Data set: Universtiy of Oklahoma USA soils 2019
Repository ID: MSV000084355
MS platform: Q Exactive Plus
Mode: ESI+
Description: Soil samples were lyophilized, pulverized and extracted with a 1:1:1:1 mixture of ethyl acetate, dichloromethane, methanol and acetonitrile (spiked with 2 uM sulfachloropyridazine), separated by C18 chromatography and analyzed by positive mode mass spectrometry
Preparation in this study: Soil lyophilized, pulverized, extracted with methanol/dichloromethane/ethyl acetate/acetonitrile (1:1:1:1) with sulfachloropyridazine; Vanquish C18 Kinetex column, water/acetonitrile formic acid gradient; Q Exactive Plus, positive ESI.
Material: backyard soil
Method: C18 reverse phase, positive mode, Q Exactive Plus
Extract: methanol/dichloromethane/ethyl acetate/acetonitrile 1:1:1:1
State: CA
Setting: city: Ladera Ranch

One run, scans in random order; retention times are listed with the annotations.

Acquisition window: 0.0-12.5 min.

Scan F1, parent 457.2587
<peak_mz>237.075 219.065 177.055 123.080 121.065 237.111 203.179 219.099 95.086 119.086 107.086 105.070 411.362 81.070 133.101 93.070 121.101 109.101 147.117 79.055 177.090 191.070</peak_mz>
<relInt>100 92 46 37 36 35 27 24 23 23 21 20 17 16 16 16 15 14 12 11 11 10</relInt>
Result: Ion formula probably C27H37O6+. Another ion of the same compound would help confirm this. Observed at 7.86 min.
Peak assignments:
  m/z 79.055 C6H7+
  m/z 81.070 C6H9+
  m/z 93.070 C7H9+
  m/z 95.086 C7H11+
  m/z 105.070 C8H9+
  m/z 107.086 C8H11+
  m/z 109.101 C8H13+
  m/z 119.086 C9H11+
  m/z 121.065 C8H9O+
  m/z 121.101 C9H13+
  m/z 123.080 C8H11O+
  m/z 133.101 C10H13+
  m/z 147.117 C11H15+
  m/z 177.055 C10H9O3+
  m/z 177.090 C11H13O2+
  m/z 191.070 C11H11O3+
  m/z 203.179 C15H23+
  m/z 219.065 C12H11O4+
  m/z 237.075 C12H13O5+

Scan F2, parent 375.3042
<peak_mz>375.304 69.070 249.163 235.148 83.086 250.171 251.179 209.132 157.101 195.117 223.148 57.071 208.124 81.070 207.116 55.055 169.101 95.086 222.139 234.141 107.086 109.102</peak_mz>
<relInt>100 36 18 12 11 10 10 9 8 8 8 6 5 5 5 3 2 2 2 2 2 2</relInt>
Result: Composition C28H39+; not identified further. Observed at 8.57 min.
Peak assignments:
  m/z 55.055 C4H7+
  m/z 57.071 C4H9+
  m/z 69.070 C5H9+
  m/z 81.070 C6H9+
  m/z 83.086 C6H11+
  m/z 95.086 C7H11+
  m/z 107.086 C8H11+
  m/z 109.102 C8H13+
  m/z 157.101 C12H13+
  m/z 169.101 C13H13+
  m/z 195.117 C15H15+
  m/z 207.116 C16H15+
  m/z 208.124 C16H16+•
  m/z 209.132 C16H17+
  m/z 223.148 C17H19+
  m/z 235.148 C18H19+
  m/z 249.163 C19H21+
  m/z 251.179 C19H23+
  m/z 375.304 C28H39+ precursor

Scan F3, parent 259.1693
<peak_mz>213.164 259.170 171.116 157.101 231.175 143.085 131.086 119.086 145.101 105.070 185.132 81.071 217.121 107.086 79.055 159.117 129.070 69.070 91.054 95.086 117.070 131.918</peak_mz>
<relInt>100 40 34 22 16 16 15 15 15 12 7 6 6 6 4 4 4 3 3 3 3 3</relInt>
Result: Composition C17H23O2+; not identified further. Observed at 7.65 min.
Peak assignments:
  m/z 81.071 C6H9+
  m/z 105.070 C8H9+
  m/z 107.086 C8H11+
  m/z 119.086 C9H11+
  m/z 131.086 C10H11+
  m/z 143.085 C11H11+
  m/z 145.101 C11H13+
  m/z 157.101 C12H13+
  m/z 171.116 C13H15+ (loss of C4H8O2)
  m/z 185.132 C14H17+ (loss of C3H6O2)
  m/z 213.164 C16H21+ (loss of CH2O2)
  m/z 231.175 C16H23O+ (loss of CO)
  m/z 259.170 C17H23O2+ precursor

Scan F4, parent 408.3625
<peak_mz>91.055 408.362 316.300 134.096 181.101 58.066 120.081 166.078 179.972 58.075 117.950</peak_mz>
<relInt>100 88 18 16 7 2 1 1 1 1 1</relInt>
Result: Ion C29H46N+, likely [M]+ of C29H46N; structure open. Class: Benzene and substituted derivatives. Observed at 7.61 min.
Structure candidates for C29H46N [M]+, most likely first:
  CCCCCCCCCCCCCC[N+](C)(Cc1ccccc1)Cc1ccccc1 (in silico): 0.17
  not listed: 0.83
Peak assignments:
  m/z 91.055 C7H7+
  m/z 134.096 C9H12N+
  m/z 181.101 C14H13+
  m/z 316.300 C22H38N+ (loss of C7H8)
  m/z 408.362 C29H46N+ precursor

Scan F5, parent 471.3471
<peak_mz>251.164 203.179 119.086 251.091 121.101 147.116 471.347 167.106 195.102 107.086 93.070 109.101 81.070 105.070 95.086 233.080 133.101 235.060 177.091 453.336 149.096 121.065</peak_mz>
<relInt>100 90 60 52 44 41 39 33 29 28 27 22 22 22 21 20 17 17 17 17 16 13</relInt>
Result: Composition C30H47O4+; not identified further. Observed at 7.88 min.
Peak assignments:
  m/z 81.070 C6H9+
  m/z 93.070 C7H9+
  m/z 95.086 C7H11+
  m/z 105.070 C8H9+
  m/z 107.086 C8H11+
  m/z 109.101 C8H13+
  m/z 119.086 C9H11+
  m/z 121.065 C8H9O+
  m/z 121.101 C9H13+
  m/z 133.101 C10H13+
  m/z 147.116 C11H15+
  m/z 149.096 C10H13O+
  m/z 177.091 C11H13O2+
  m/z 195.102 C11H15O3+
  m/z 203.179 C15H23+
  m/z 233.080 C13H13O4+
  m/z 251.164 C15H23O3+
  m/z 453.336 C30H45O3+ (loss of H2O)
  m/z 471.347 C30H47O4+ precursor

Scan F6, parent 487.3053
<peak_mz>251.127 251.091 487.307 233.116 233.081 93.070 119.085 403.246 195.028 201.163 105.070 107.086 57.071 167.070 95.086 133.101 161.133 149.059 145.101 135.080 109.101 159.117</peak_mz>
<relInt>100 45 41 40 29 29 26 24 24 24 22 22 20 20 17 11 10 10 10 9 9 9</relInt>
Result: Composition C29H43O6+; not identified further. Class: Prenol lipids. Observed at 7.72 min.
Peak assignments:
  m/z 57.071 C4H9+
  m/z 93.070 C7H9+
  m/z 95.086 C7H11+
  m/z 105.070 C8H9+
  m/z 107.086 C8H11+
  m/z 109.101 C8H13+
  m/z 119.085 C9H11+
  m/z 133.101 C10H13+
  m/z 135.080 C9H11O+
  m/z 145.101 C11H13+
  m/z 149.059 C9H9O2+
  m/z 159.117 C12H15+
  m/z 161.133 C12H17+
  m/z 167.070 C9H11O3+
  m/z 195.028 C9H7O5+
  m/z 233.081 C13H13O4+
  m/z 251.091 C13H15O5+
  m/z 251.127 C14H19O4+
  m/z 487.307 C29H43O6+ precursor

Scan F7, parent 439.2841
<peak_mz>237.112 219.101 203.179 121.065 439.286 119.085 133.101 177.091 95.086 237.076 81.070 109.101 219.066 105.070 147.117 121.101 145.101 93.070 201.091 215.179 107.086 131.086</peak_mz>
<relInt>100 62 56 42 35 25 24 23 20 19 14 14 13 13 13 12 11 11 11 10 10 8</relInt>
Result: Composition C28H39O4+; not identified further. Another ion of the same compound would help confirm this. Observed at 8.75 min.
Peak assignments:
  m/z 81.070 C6H9+
  m/z 93.070 C7H9+
  m/z 95.086 C7H11+
  m/z 105.070 C8H9+
  m/z 107.086 C8H11+
  m/z 109.101 C8H13+
  m/z 119.085 C9H11+
  m/z 121.065 C8H9O+
  m/z 121.101 C9H13+
  m/z 131.086 C10H11+
  m/z 133.101 C10H13+
  m/z 145.101 C11H13+
  m/z 147.117 C11H15+
  m/z 177.091 C11H13O2+
  m/z 201.091 C13H13O2+
  m/z 203.179 C15H23+
  m/z 215.179 C16H23+
  m/z 219.066 C12H11O4+
  m/z 237.112 C13H17O4+
  m/z 439.286 C28H39O4+ precursor

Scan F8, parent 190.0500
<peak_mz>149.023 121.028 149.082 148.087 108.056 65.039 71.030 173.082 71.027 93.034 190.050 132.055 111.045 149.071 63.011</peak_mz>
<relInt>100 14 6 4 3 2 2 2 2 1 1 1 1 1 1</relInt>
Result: Composition C10H8NO3+; not identified further. Observed at 9.15 min.
Peak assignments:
  m/z 121.028 C7H5O2+ (loss of C3H3NO)
  m/z 149.023 C8H5O3+ (loss of C2H3N)
  m/z 190.050 C10H8NO3+ precursor

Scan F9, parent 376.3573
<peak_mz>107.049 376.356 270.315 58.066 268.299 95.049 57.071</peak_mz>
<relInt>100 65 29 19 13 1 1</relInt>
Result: Ion C25H46NO+, likely [M]+ of C25H46NO; structure open. Observed at 7.18 min.
Structure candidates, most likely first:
  CCCCCCCCCCCCCCCC[N+](C)(C)Cc1cccc(O)c1 as [M]+ (in silico): 0.13
  4-[(octadecylamino)methyl]phenol, CCCCCCCCCCCCCCCCCCNCc1ccc(O)cc1 as [M+H]+: 0.10
  not listed: 0.77
Peak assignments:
  m/z 58.066 C3H8N+
  m/z 107.049 C7H7O+
  m/z 268.299 C18H38N+
  m/z 270.315 C18H40N+
  m/z 376.356 C25H46NO+ precursor

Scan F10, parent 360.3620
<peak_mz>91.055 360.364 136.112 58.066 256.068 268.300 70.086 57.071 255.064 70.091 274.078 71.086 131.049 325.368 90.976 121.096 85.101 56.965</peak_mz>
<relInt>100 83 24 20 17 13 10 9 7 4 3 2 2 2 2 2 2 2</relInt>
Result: Composition C25H46N+; not identified further. Class: Benzene and substituted derivatives. Observed at 7.19 min.
Peak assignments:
  m/z 57.071 C4H9+
  m/z 58.066 C3H8N+
  m/z 91.055 C7H7+
  m/z 136.112 C9H14N+
  m/z 268.300 C18H38N+ (loss of C7H8)
  m/z 360.364 C25H46N+ precursor

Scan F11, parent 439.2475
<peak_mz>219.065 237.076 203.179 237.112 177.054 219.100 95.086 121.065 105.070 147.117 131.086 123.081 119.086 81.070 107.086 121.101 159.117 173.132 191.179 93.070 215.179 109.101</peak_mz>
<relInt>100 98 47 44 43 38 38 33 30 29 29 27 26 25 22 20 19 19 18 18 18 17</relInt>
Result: Ion formula probably C27H35O5+. Observed at 8.10 min.
Peak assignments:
  m/z 81.070 C6H9+
  m/z 93.070 C7H9+
  m/z 95.086 C7H11+
  m/z 105.070 C8H9+
  m/z 107.086 C8H11+
  m/z 109.101 C8H13+
  m/z 119.086 C9H11+
  m/z 121.065 C8H9O+
  m/z 121.101 C9H13+
  m/z 123.081 C8H11O+
  m/z 131.086 C10H11+
  m/z 147.117 C11H15+
  m/z 159.117 C12H15+
  m/z 173.132 C13H17+
  m/z 177.054 C10H9O3+
  m/z 191.179 C14H23+
  m/z 203.179 C15H23+
  m/z 215.179 C16H23+
  m/z 219.065 C12H11O4+
  m/z 237.076 C12H13O5+
  m/z 237.112 C13H17O4+

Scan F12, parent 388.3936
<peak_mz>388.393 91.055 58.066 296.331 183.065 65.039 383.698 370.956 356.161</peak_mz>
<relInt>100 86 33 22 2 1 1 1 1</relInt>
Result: Composition C27H50N+; not identified further. Class: Benzene and substituted derivatives. Observed at 8.48 min.
Peak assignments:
  m/z 58.066 C3H8N+
  m/z 91.055 C7H7+
  m/z 296.331 C20H42N+ (loss of C7H8)
  m/z 388.393 C27H50N+ precursor

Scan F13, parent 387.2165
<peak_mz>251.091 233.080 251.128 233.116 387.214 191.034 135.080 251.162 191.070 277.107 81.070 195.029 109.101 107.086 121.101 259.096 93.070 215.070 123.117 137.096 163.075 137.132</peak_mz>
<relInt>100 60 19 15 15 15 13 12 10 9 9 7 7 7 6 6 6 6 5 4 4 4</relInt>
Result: Ion C23H31O5+, likely [M+H]+ of C23H30O5; structure open. Class: Benzopyrans. Observed at 8.94 min.
Structure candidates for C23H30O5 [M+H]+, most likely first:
  CC(C)CC(=O)c1c(O)c(C=O)c(O)c2c1OC1(C)C(C2)CC2(C(C)C)CC21: 0.06
  euglobal IIC, CC(C)CC(=O)c1c(O)c(C=O)c2c(c1O)CC1CC(C(C)C)C=CC1(C)O2: 0.05
  euglobal T1, CC(C)CC(=O)c1c(O)c(C=O)c(O)c2c1OC1(C)C=CC(C(C)C)CC1C2: 0.04
  Euglobal Ib, CC(C)CC1CC2(CCC3(C(C)C)CC23)Oc2c(C=O)c(O)c(C=O)c(O)c21: 0.04
  Euglobal G3, CC(C)CC(=O)c1c(O)c(C=O)c2c(c1O)CCC1(CCC3CC1C3(C)C)O2: 0.03
  not listed: 0.78
Peak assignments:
  m/z 81.070 C6H9+
  m/z 93.070 C7H9+
  m/z 107.086 C8H11+
  m/z 109.101 C8H13+
  m/z 121.101 C9H13+
  m/z 123.117 C9H15+
  m/z 135.080 C9H11O+
  m/z 137.096 C9H13O+
  m/z 137.132 C10H17+
  m/z 163.075 C10H11O2+
  m/z 191.034 C10H7O4+
  m/z 191.070 C11H11O3+
  m/z 195.029 C9H7O5+
  m/z 215.070 C13H11O3+
  m/z 233.080 C13H13O4+
  m/z 251.091 C13H15O5+
  m/z 251.128 C14H19O4+
  m/z 259.096 C15H15O4+
  m/z 277.107 C15H17O5+
  m/z 387.214 C23H31O5+ precursor

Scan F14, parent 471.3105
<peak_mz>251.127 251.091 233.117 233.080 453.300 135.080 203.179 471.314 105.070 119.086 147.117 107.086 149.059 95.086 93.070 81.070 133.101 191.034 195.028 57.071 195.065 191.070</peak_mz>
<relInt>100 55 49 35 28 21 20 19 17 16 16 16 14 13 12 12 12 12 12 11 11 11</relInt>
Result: Composition C29H43O5+; not identified further. Observed at 8.33 min.
Peak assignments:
  m/z 57.071 C4H9+
  m/z 81.070 C6H9+
  m/z 93.070 C7H9+
  m/z 95.086 C7H11+
  m/z 105.070 C8H9+
  m/z 107.086 C8H11+
  m/z 119.086 C9H11+
  m/z 133.101 C10H13+
  m/z 135.080 C9H11O+
  m/z 147.117 C11H15+
  m/z 149.059 C9H9O2+
  m/z 191.034 C10H7O4+
  m/z 191.070 C11H11O3+
  m/z 195.028 C9H7O5+
  m/z 195.065 C10H11O4+
  m/z 203.179 C15H23+
  m/z 233.080 C13H13O4+
  m/z 233.117 C14H17O3+
  m/z 251.091 C13H15O5+
  m/z 251.127 C14H19O4+
  m/z 453.300 C29H41O4+ (loss of H2O)
  m/z 471.314 C29H43O5+ precursor

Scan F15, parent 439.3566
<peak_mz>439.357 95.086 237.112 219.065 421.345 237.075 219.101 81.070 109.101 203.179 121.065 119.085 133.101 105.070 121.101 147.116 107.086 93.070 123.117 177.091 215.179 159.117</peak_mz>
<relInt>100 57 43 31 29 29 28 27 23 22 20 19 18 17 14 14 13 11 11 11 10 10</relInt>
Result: Composition C30H47O2+; not identified further. Observed at 9.02 min.
Peak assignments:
  m/z 81.070 C6H9+
  m/z 93.070 C7H9+
  m/z 95.086 C7H11+
  m/z 105.070 C8H9+
  m/z 107.086 C8H11+
  m/z 109.101 C8H13+
  m/z 119.085 C9H11+
  m/z 121.065 C8H9O+
  m/z 121.101 C9H13+
  m/z 123.117 C9H15+
  m/z 133.101 C10H13+
  m/z 147.116 C11H15+
  m/z 159.117 C12H15+
  m/z 177.091 C11H13O2+
  m/z 203.179 C15H23+
  m/z 215.179 C16H23+
  m/z 421.345 C30H45O+ (loss of H2O)
  m/z 439.357 C30H47O2+ precursor

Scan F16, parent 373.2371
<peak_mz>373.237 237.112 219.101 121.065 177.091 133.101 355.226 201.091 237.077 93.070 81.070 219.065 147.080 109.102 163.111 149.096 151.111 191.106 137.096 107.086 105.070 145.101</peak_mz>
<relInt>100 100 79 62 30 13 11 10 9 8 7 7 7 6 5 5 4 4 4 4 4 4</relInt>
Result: Composition C23H33O4+; not identified further. Observed at 8.89 min.
Peak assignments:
  m/z 81.070 C6H9+
  m/z 93.070 C7H9+
  m/z 107.086 C8H11+
  m/z 109.102 C8H13+
  m/z 121.065 C8H9O+
  m/z 133.101 C10H13+
  m/z 137.096 C9H13O+
  m/z 147.080 C10H11O+
  m/z 149.096 C10H13O+
  m/z 151.111 C10H15O+
  m/z 163.111 C11H15O+
  m/z 177.091 C11H13O2+
  m/z 191.106 C12H15O2+
  m/z 201.091 C13H13O2+
  m/z 219.065 C12H11O4+
  m/z 219.101 C13H15O3+
  m/z 237.112 C13H17O4+
  m/z 355.226 C23H31O3+ (loss of H2O)
  m/z 373.237 C23H33O4+ precursor

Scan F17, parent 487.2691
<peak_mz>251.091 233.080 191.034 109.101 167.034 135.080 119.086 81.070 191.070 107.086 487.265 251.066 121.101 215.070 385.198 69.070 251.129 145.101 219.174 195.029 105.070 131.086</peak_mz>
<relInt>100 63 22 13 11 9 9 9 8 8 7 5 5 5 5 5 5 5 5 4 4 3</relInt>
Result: Composition C28H39O7+; not identified further. Observed at 8.62 min.
Peak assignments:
  m/z 69.070 C5H9+
  m/z 81.070 C6H9+
  m/z 105.070 C8H9+
  m/z 107.086 C8H11+
  m/z 109.101 C8H13+
  m/z 119.086 C9H11+
  m/z 121.101 C9H13+
  m/z 135.080 C9H11O+
  m/z 145.101 C11H13+
  m/z 167.034 C8H7O4+
  m/z 191.034 C10H7O4+
  m/z 191.070 C11H11O3+
  m/z 195.029 C9H7O5+
  m/z 215.070 C13H11O3+
  m/z 219.174 C15H23O+
  m/z 233.080 C13H13O4+
  m/z 251.091 C13H15O5+
  m/z 251.129 C14H19O4+
  m/z 487.265 C28H39O7+ precursor

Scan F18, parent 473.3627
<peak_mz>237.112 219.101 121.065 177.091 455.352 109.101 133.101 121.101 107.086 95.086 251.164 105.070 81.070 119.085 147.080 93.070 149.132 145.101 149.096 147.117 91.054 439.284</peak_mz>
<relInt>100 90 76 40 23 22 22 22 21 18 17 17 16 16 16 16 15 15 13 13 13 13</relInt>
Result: Composition C30H49O4+; not identified further. Observed at 8.14 min.
Peak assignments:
  m/z 81.070 C6H9+
  m/z 91.054 C7H7+
  m/z 93.070 C7H9+
  m/z 95.086 C7H11+
  m/z 105.070 C8H9+
  m/z 107.086 C8H11+
  m/z 109.101 C8H13+
  m/z 119.085 C9H11+
  m/z 121.065 C8H9O+
  m/z 121.101 C9H13+
  m/z 133.101 C10H13+
  m/z 145.101 C11H13+
  m/z 147.080 C10H11O+
  m/z 147.117 C11H15+
  m/z 149.096 C10H13O+
  m/z 149.132 C11H17+
  m/z 177.091 C11H13O2+
  m/z 219.101 C13H15O3+
  m/z 237.112 C13H17O4+
  m/z 251.164 C15H23O3+
  m/z 455.352 C30H47O3+ (loss of H2O)

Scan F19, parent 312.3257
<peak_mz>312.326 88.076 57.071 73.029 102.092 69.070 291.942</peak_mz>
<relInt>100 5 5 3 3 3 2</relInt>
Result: Ion C20H42NO+, likely [M+H]+ of C20H41NO; structure open. Class: Fatty Acyls. Observed at 9.16 min.
Structure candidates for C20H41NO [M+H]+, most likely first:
  Icosanamide, CCCCCCCCCCCCCCCCCCCC(N)=O: 0.33
  not listed: 0.67
Peak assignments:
  m/z 57.071 C4H9+
  m/z 69.070 C5H9+
  m/z 88.076 C4H10NO+
  m/z 102.092 C5H12NO+
  m/z 312.326 C20H42NO+ precursor

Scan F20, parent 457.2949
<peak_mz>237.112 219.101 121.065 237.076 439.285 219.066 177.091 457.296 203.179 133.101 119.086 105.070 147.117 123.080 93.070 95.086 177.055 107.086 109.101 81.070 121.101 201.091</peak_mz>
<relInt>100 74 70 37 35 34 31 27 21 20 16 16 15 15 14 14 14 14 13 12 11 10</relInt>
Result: Composition C28H41O5+; not identified further. Observed at 8.07 min.
Peak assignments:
  m/z 81.070 C6H9+
  m/z 93.070 C7H9+
  m/z 95.086 C7H11+
  m/z 105.070 C8H9+
  m/z 107.086 C8H11+
  m/z 109.101 C8H13+
  m/z 119.086 C9H11+
  m/z 121.065 C8H9O+
  m/z 121.101 C9H13+
  m/z 123.080 C8H11O+
  m/z 133.101 C10H13+
  m/z 147.117 C11H15+
  m/z 177.055 C10H9O3+
  m/z 177.091 C11H13O2+
  m/z 201.091 C13H13O2+
  m/z 203.179 C15H23+
  m/z 219.066 C12H11O4+
  m/z 219.101 C13H15O3+
  m/z 237.076 C12H13O5+
  m/z 237.112 C13H17O4+
  m/z 439.285 C28H39O4+ (loss of H2O)
  m/z 457.296 C28H41O5+ precursor

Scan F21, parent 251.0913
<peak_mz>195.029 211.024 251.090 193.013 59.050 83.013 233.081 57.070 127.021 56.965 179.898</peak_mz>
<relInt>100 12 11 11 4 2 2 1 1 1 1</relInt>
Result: Ion C13H15O5+, likely [M+H]+ of C13H14O5; structure open. Observed at 7.34 min.
Structure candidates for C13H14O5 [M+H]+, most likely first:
  CC(C)=CCc1c(O)c(C=O)c(O)c(C=O)c1O (in silico): 0.11
  not listed: 0.89
Peak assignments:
  m/z 59.050 C3H7O+
  m/z 193.013 C9H5O5+ (loss of C4H10)
  m/z 195.029 C9H7O5+ (loss of C4H8)
  m/z 251.090 C13H15O5+ precursor

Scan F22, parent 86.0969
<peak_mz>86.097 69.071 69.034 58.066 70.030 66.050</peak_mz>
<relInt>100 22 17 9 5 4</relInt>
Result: Composition C5H12N+; not identified further. Possibly formed in the source. Observed at 7.84 min.
Peak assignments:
  m/z 58.066 C3H8N+ (loss of C2H4)
  m/z 69.071 C5H9+ (loss of NH3)
  m/z 86.097 C5H12N+ precursor
